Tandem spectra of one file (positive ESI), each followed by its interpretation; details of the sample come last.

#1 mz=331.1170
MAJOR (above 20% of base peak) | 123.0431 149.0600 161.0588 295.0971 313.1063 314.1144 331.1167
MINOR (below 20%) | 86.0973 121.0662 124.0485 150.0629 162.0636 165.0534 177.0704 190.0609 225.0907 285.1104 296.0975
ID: Ion C18H19O6+, likely [M+H]+ of C18H18O6; structure open. Likely class: Furanoid lignans. It comes off at 3.0 min.
Possible structures for C18H18O6 [M+H]+ (probability): 13% 3,4-bis[(3,4-dihydroxyphenyl)methyl]oxolan-2-one, O=C1OCC(Cc2ccc(O)c(O)c2)C1Cc1ccc(O)c(O)c1; 6% O=C1OCC(Cc2cc(O)cc(O)c2)C1Cc1cc(O)cc(O)c1 (in silico); 81% something else
Assigned peaks: 123.0431 C7H7O2+; 149.0600 C9H9O2+; 161.0588 C10H9O2+; 165.0534 C9H9O3+; 177.0704 C14H9+; 285.1104 C17H17O4+; 295.0971 C18H15O4+; 313.1063 C18H17O5+; 314.1144 C18H18O5+•; 331.1167 C18H19O6+ precursor

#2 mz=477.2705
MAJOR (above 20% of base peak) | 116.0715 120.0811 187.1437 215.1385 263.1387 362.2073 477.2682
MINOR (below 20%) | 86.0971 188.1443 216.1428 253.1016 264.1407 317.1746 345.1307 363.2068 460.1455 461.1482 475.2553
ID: Ion C24H37N4O6+, likely [M+H]+ of C24H36N4O6; structure open. It comes off at 3.1 min.
Possible structures for C24H36N4O6 [M+H]+ (probability): 11% CCC(C)C(NC(=O)C(N)C(C)O)C(=O)NC(Cc1ccccc1)C(=O)N1CCCC1C(=O)O (in silico); 6% CC(C)CC(NC(=O)C(N)C(C)O)C(=O)NC(Cc1ccccc1)C(=O)N1CCCC1C(=O)O (in silico); 83% something else
Assigned peaks: 86.0971 C5H12N+; 116.0715 C5H10NO2+; 120.0811 C8H10N+; 187.1437 C9H19N2O2+; 215.1385 C10H19N2O3+; 253.1016 C20H13+; 263.1387 C14H19N2O3+; 317.1746 C19H25O4+; 362.2073 C19H28N3O4+; 363.2068 C23H27N2O2+; 477.2682 C24H37N4O6+ precursor

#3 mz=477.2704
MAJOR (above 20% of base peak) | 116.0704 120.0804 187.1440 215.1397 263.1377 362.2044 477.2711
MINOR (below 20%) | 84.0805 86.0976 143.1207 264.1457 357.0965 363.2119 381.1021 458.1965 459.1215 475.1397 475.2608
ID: Ion C24H37N4O6+, likely [M+H]+ of C24H36N4O6; structure open. It comes off at 3.2 min.
Possible structures for C24H36N4O6 [M+H]+ (probability): 11% CCC(C)C(NC(=O)C(N)C(C)O)C(=O)NC(Cc1ccccc1)C(=O)N1CCCC1C(=O)O (in silico); 6% CC(C)CC(NC(=O)C(N)C(C)O)C(=O)NC(Cc1ccccc1)C(=O)N1CCCC1C(=O)O (in silico); 83% something else
Assigned peaks: 84.0805 C5H10N+; 116.0704 C5H10NO2+; 120.0804 C8H10N+; 187.1440 C9H19N2O2+; 215.1397 C10H19N2O3+; 263.1377 C14H19N2O3+; 362.2044 C19H28N3O4+; 477.2711 C24H37N4O6+ precursor

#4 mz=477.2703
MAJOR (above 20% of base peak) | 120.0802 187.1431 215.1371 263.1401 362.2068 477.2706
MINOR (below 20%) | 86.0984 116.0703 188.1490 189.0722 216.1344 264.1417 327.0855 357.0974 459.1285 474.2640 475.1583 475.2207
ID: Ion C24H37N4O6+, likely [M+H]+ of C24H36N4O6; structure open. It comes off at 3.2 min.
Possible structures for C24H36N4O6 [M+H]+ (probability): 11% CCC(C)C(NC(=O)C(N)C(C)O)C(=O)NC(Cc1ccccc1)C(=O)N1CCCC1C(=O)O (in silico); 6% CC(C)CC(NC(=O)C(N)C(C)O)C(=O)NC(Cc1ccccc1)C(=O)N1CCCC1C(=O)O (in silico); 83% something else
Assigned peaks: 116.0703 C5H10NO2+; 120.0802 C8H10N+; 187.1431 C9H19N2O2+; 215.1371 C10H19N2O3+; 216.1344 C9H18N3O3+; 263.1401 C14H19N2O3+; 362.2068 C19H28N3O4+; 477.2706 C24H37N4O6+ precursor

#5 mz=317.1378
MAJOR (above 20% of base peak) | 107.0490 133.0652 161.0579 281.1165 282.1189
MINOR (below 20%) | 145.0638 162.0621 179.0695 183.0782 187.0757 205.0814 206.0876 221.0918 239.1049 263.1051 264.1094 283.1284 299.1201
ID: Ion C18H21O5+, likely [M+H]+ of C18H20O5; structure open. It comes off at 3.3 min.
Assigned peaks: 107.0490 C7H7O+; 133.0652 C9H9O+; 145.0638 C10H9O+; 179.0695 C10H11O3+; 187.0757 C12H11O2+; 239.1049 C16H15O2+; 263.1051 C18H15O2+; 281.1165 C18H17O3+

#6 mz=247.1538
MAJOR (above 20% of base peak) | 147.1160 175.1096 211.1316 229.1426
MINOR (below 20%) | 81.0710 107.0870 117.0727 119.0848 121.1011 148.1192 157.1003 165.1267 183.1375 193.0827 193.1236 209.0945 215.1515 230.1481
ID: Ion C12H23O5+, likely [M+H]+ of C12H22O5; structure open. It comes off at 3.4 min.
Possible structures for C12H22O5 [M+H]+ (probability): 30% 3-hydroxydodecanedioic acid, O=C(O)CCCCCCCCC(O)CC(=O)O; 5% 6-hydroxydodecanedioic acid, O=C(O)CCCCCC(O)CCCCC(=O)O; 5% 5-hydroxydodecanedioic acid, O=C(O)CCCCCCC(O)CCCC(=O)O; 5% 4-hydroxydodecanedioic acid, O=C(O)CCCCCCCC(O)CCC(=O)O (in silico); 55% something else
Assigned peaks: 119.0848 C9H11+; 121.1011 C9H13+; 147.1160 C11H15+; 157.1003 C12H13+; 165.1267 C11H17O+; 211.1316 C12H19O3+; 229.1426 C12H21O4+

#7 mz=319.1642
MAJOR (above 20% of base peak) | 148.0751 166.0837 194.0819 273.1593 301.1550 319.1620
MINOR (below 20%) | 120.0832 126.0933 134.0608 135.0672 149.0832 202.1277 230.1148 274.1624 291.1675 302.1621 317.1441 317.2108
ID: Ion C17H23N2O4+, likely [M+H]+ of C17H22N2O4; structure open. It comes off at 3.7 min.
Assigned peaks: 134.0608 C8H8NO+; 135.0672 C8H9NO+•; 148.0751 C9H10NO+; 149.0832 C9H11NO+•; 194.0819 C10H12NO3+; 273.1593 C16H21N2O2+; 301.1550 C17H21N2O3+; 302.1621 C17H22N2O3+•; 319.1620 C17H23N2O4+ precursor

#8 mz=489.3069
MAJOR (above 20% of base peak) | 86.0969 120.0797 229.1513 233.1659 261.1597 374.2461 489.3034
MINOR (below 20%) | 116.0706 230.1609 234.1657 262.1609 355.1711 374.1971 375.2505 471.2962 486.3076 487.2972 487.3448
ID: Ion C26H41N4O5+, likely [M+H]+ of C26H40N4O5; structure open. It comes off at 3.7 min.
Assigned peaks: 86.0969 C5H12N+; 116.0706 C5H10NO2+; 120.0797 C8H10N+; 233.1659 C14H21N2O+; 261.1597 C15H21N2O2+; 374.1971 C21H28NO5+; 471.2962 C26H39N4O4+; 489.3034 C26H41N4O5+ precursor

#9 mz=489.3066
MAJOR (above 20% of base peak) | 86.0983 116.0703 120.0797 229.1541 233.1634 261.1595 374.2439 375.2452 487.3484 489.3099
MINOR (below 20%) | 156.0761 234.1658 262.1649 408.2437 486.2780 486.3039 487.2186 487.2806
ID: Ion C26H41N4O5+, likely [M+H]+ of C26H40N4O5; structure open. It comes off at 3.7 min.
Assigned peaks: 116.0703 C5H10NO2+; 120.0797 C8H10N+; 156.0761 C6H10N3O2+; 229.1541 C11H21N2O3+; 233.1634 C14H21N2O+; 261.1595 C15H21N2O2+; 374.2439 C21H32N3O3+; 489.3099 C26H41N4O5+ precursor

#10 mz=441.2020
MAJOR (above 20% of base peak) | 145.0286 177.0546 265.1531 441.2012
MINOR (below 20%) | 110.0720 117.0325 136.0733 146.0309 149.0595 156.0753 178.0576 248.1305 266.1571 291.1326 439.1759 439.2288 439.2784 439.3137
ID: [M+H]+ of C24H28N2O6. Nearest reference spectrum Diferuloyl putrescine, c1(O)ccc(C=CC(=O)NCCCCNC(=O)C=Cc2ccc(O)c(OC)c2)cc1OC; the fit is partial, so an isomer is as likely. It comes off at 3.9 min.
Assigned peaks: 117.0325 C8H5O+; 145.0286 C9H5O2+; 149.0595 C9H9O2+; 177.0546 C10H9O3+; 265.1531 C14H21N2O3+; 441.2012 C24H29N2O6+ precursor

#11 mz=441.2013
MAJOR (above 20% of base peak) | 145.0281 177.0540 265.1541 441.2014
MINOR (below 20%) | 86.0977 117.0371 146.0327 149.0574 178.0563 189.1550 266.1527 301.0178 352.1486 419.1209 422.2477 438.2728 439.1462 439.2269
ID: Diferuloyl putrescine, COc1cc(C=CC(=O)NCCCCNC(=O)C=Cc2ccc(O)c(OC)c2)ccc1O; C24H28N2O6, [M+H]+. No standard was run. Likely class: Cinnamic acids and derivatives. It comes off at 3.9 min.
Possible structures for C24H28N2O6 [M+H]+ (probability): 91% Diferuloyl putrescine, COc1cc(C=CC(=O)NCCCCNC(=O)C=Cc2ccc(O)c(OC)c2)ccc1O; 9% something else
Assigned peaks: 145.0281 C9H5O2+; 177.0540 C10H9O3+ feruloyl acylium; 265.1541 C14H21N2O3+ (piece *NCCCCNC(=O)C=Cc1ccc(O)c(OC)c1); 441.2014 C24H29N2O6+ precursor

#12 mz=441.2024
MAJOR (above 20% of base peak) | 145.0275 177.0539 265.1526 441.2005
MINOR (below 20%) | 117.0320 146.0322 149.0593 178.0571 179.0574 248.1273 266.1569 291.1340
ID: Level 2: Diferuloyl putrescine | C24H28N2O6 | [M+H]+ | O(C)c1cc(C=CC(=O)NCCCCNC(=O)C=Cc2ccc(O)c(OC)c2)ccc1O. It comes off at 4.0 min.
Assigned peaks: 145.0275 C9H5O2+; 149.0593 C9H9O2+ (piece *C=Cc1ccc(O)c(OC)c1); 177.0539 C10H9O3+ feruloyl acylium; 248.1273 C14H18NO3+ (piece *CCCCNC(=O)C=Cc1ccc(O)c(OC)c1); 265.1526 C14H21N2O3+ (piece *NCCCCNC(=O)C=Cc1ccc(O)c(OC)c1); 291.1340 C15H19N2O4+ (piece *C(=O)NCCCCNC(=O)C=Cc1ccc(O)c(OC)c1); 441.2005 C24H29N2O6+ precursor

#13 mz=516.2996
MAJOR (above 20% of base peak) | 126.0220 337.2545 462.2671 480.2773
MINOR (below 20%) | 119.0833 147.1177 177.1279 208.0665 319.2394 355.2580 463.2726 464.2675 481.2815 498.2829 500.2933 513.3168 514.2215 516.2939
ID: Tentative: taurohyocholic acid (C26H45NO7S, [M+H]+), OC1CCC2(C)C(C1)C(O)C(O)C1C3CCC(C(C)CCC(=O)NCCS(=O)(=O)O)C3(C)CCC12, or a close isomer. It comes off at 4.0 min.
Assigned peaks: 126.0220 C2H8NO3S+; 319.2394 C24H31+; 337.2545 C21H37OS+; 462.2671 C26H40NO4S+; 464.2675 C22H42NO7S+; 480.2773 C26H42NO5S+; 516.2939 C26H46NO7S+ precursor

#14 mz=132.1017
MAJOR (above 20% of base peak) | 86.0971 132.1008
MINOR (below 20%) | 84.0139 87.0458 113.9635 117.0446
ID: Ion C6H14NO2+, likely [M+H]+ of C6H13NO2; structure open. It comes off at 4.0 min.
Possible structures for C6H13NO2 [M+H]+ (probability): 14% Isoleucine, CCC(C)C(N)C(=O)O; 4% butylaminomethyl formate, CCCCNCOC=O; 3% Leucine, CC(C)CC(N)C(=O)O; 79% something else
Assigned peaks: 86.0971 C5H12N+; 132.1008 C6H14NO2+ precursor

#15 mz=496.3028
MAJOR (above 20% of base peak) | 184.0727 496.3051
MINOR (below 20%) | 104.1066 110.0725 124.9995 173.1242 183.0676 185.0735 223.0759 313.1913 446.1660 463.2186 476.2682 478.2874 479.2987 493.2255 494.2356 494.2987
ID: Ion C23H47NO8P+, likely [M+H]+ of C23H46NO8P; structure open. Likely class: Glycerophospholipids. It comes off at 4.1 min.
Assigned peaks: 104.1066 C5H14NO+; 124.9995 C2H6O4P+; 184.0727 C5H15NO4P+; 496.3051 C23H47NO8P+ precursor

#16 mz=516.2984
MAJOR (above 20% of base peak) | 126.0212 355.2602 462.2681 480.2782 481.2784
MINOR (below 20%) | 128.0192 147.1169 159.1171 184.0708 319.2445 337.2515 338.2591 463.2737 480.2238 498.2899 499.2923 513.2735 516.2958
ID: C26H45NO7S, [M+H]+: taurohyocholic acid or an isomer (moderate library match). CC(CCC(=O)NCCS(=O)(=O)O)C1CCC2C3C(O)C(O)C4CC(O)CCC4(C)C3CCC12C. It comes off at 4.1 min.
Assigned peaks: 126.0212 C2H8NO3S+; 319.2445 C21H35S+; 337.2515 C24H33O+; 355.2602 C24H35O2+; 462.2681 C26H40NO4S+; 480.2782 C26H42NO5S+; 498.2899 C26H44NO6S+; 516.2958 C26H46NO7S+ precursor

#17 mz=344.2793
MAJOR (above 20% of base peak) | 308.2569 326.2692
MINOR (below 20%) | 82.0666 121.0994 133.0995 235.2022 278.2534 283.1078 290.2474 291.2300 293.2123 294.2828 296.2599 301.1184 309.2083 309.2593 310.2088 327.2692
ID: Ion formula C19H38NO4+; adduct and structure open. It comes off at 4.2 min.
Assigned peaks: 290.2474 C19H32NO+; 291.2300 C19H31O2+; 296.2599 C18H34NO2+; 308.2569 C19H34NO2+; 326.2692 C19H36NO3+

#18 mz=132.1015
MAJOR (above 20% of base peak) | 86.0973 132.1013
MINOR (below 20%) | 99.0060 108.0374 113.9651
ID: Ion C6H14NO2+, likely [M+H]+ of C6H13NO2; structure open. Likely class: Carboxylic acids and derivatives. It comes off at 4.2 min.
Possible structures for C6H13NO2 [M+H]+ (probability): 30% Isoleucine, CCC(C)C(N)C(=O)O; 4% Leucine, CC(C)CC(N)C(=O)O; 66% something else
Assigned peaks: 86.0973 C5H12N+; 132.1013 C6H14NO2+ precursor

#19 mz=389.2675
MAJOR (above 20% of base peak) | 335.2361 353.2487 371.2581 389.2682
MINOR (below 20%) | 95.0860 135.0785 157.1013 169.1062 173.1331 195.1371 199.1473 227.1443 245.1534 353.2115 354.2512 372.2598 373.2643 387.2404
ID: Ion formula C24H37O4+; adduct and structure open. It comes off at 4.3 min.
Assigned peaks: 95.0860 C7H11+; 157.1013 C12H13+; 173.1331 C13H17+; 195.1371 C12H19O2+; 199.1473 C15H19+; 227.1443 C16H19O+; 245.1534 C16H21O2+; 335.2361 C24H31O+; 353.2487 C24H33O2+; 371.2581 C24H35O3+; 389.2682 C24H37O4+ precursor

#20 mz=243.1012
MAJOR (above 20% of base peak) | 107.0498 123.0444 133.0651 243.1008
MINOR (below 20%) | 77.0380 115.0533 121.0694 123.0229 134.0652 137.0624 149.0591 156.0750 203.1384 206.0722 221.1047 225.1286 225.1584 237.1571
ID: Equol, C15H14O3, [M+H]+, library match (level 2). SMILES Oc1ccc(C2COc3cc(O)ccc3C2)cc1. It comes off at 4.4 min.
Assigned peaks: 107.0498 C7H7O+ hydroxybenzyl; 123.0444 C7H7O2+; 133.0651 C9H9O+; 149.0591 C9H9O2+ (piece *C1COc2cc(O)ccc2C1); 243.1008 C15H15O3+ precursor

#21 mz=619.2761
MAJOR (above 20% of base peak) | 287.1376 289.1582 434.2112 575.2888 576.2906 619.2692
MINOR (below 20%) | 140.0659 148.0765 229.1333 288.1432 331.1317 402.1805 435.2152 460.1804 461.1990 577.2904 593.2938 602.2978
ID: Ion C33H39N4O8+, likely [M+H]+ of C33H38N4O8; structure open. It comes off at 4.5 min.
Possible structures for C33H38N4O8 [M+H]+ (probability): 16% C=CC1=C(C)C(Cc2[nH]c(C3c4[nH]c(CC5NC(=O)C(C)=C5CCO)c(C)c4C(=O)C3C(=O)O)c(CCC(=O)O)c2C)NC1=O (in silico); 84% something else
Assigned peaks: 148.0765 C9H10NO+; 229.1333 C14H17N2O+; 287.1376 C16H19N2O3+; 289.1582 C21H21O+; 331.1317 C22H19O3+; 402.1805 C24H24N3O3+; 434.2112 C30H28NO2+; 575.2888 C32H39N4O6+; 619.2692 C33H39N4O8+ precursor

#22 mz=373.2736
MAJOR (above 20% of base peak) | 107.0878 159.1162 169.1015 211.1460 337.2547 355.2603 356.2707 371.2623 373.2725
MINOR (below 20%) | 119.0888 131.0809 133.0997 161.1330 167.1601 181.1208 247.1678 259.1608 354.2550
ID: Ion formula C24H37O3+; adduct and structure open. Likely class: Steroids and steroid derivatives. It comes off at 4.8 min.
Assigned peaks: 159.1162 C12H15+; 161.1330 C12H17+; 169.1015 C13H13+; 181.1208 C11H17O2+; 247.1678 C16H23O2+; 354.2550 C24H34O2+•; 355.2603 C24H35O2+; 356.2707 C24H36O2+•; 373.2725 C24H37O3+ precursor

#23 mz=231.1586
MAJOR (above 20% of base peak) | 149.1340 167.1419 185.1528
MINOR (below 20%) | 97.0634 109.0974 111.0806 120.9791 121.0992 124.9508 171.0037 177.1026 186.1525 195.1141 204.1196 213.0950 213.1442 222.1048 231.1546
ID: Ion C12H23O4+, likely [M+H]+ of C12H22O4; structure open. It comes off at 4.9 min.
Assigned peaks: 111.0806 C7H11O+; 167.1419 C11H19O+; 185.1528 C11H21O2+

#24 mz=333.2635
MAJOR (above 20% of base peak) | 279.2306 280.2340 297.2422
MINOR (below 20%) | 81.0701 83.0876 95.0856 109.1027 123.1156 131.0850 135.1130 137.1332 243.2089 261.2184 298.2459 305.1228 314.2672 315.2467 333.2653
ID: Ion C18H37O5+, likely [M+H]+ of C18H36O5; structure open. Likely class: Fatty Acyls. It comes off at 4.9 min.
Assigned peaks: 81.0701 C6H9+; 95.0856 C7H11+; 123.1156 C9H15+; 131.0850 C10H11+; 243.2089 C18H27+; 279.2306 C18H31O2+; 297.2422 C18H33O3+; 333.2653 C18H37O5+ precursor

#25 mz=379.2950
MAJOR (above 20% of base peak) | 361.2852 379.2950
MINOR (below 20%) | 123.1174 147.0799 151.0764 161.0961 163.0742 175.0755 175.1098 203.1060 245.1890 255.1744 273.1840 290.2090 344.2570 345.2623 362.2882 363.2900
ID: Ion C22H39N2O3+, likely [M+H]+ of C22H38N2O3; structure open. It comes off at 5.1 min.
Assigned peaks: 147.0799 C10H11O+; 163.0742 C10H11O2+; 175.0755 C11H11O2+; 245.1890 C17H25O+; 290.2090 C18H28NO2+; 344.2570 C22H34NO2+; 361.2852 C22H37N2O2+; 379.2950 C22H39N2O3+ precursor

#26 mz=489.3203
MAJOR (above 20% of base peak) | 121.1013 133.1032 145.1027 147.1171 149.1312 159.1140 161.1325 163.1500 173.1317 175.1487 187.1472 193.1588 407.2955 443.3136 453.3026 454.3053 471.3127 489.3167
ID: Ion formula C29H45O6+; adduct and structure open. It comes off at 5.2 min.
Possible structures for C29H44O6 [M+H]+ (probability): 42% CC1(C)CCC2(C(=O)O)CCC3=C(CCC4C3(C)CCC3C4(C)CC(O)C(O)C3(C)C(=O)O)C2C1; 6% CC1CCC2(C(=O)O)CCC3(C)C(=CC(=O)C4C5(C)CC(O)C(O)C(C)(CO)C5CCC43C)C2C1 (in silico); 52% something else
Assigned peaks: 121.1013 C9H13+; 147.1171 C11H15+; 149.1312 C11H17+; 161.1325 C12H17+; 173.1317 C13H17+; 175.1487 C13H19+; 187.1472 C14H19+; 193.1588 C13H21O+; 407.2955 C28H39O2+; 443.3136 C28H43O4+; 471.3127 C29H43O5+; 489.3167 C29H45O6+ precursor

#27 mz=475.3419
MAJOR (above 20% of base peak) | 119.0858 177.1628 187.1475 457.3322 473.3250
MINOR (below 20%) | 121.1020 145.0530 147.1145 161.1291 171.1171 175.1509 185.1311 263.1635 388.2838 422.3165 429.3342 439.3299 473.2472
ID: Ion formula C29H47O5+; adduct and structure open. It comes off at 5.3 min.
Assigned peaks: 119.0858 C9H11+; 121.1020 C9H13+; 171.1171 C13H15+; 177.1628 C13H21+; 185.1311 C14H17+; 187.1475 C14H19+; 263.1635 C16H23O3+; 422.3165 C29H42O2+•; 429.3342 C28H45O3+; 457.3322 C29H45O4+

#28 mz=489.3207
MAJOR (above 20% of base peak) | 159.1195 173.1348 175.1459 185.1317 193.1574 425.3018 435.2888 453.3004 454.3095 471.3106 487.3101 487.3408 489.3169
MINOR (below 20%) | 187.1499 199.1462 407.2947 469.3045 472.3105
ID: Ion formula C29H45O6+; adduct and structure open. It comes off at 5.4 min.
Assigned peaks: 185.1317 C14H17+; 193.1574 C13H21O+; 407.2947 C28H39O2+; 425.3018 C28H41O3+; 435.2888 C29H39O3+; 453.3004 C29H41O4+; 454.3095 C29H42O4+•; 471.3106 C29H43O5+; 489.3169 C29H45O6+ precursor

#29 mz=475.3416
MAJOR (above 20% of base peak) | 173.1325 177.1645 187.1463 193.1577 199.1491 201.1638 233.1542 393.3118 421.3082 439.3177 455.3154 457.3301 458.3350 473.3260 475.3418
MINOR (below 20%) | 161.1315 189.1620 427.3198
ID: Ion formula C29H47O5+; adduct and structure open. It comes off at 5.6 min.
Assigned peaks: 161.1315 C12H17+; 173.1325 C13H17+; 177.1645 C13H21+; 189.1620 C14H21+; 193.1577 C13H21O+; 199.1491 C15H19+; 201.1638 C15H21+; 233.1542 C15H21O2+; 393.3118 C28H41O+; 421.3082 C29H41O2+; 427.3198 C28H43O3+; 439.3177 C29H43O3+; 457.3301 C29H45O4+; 475.3418 C29H47O5+ precursor

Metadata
Organism: Mus musculus
Acquired on: maXis
Preparation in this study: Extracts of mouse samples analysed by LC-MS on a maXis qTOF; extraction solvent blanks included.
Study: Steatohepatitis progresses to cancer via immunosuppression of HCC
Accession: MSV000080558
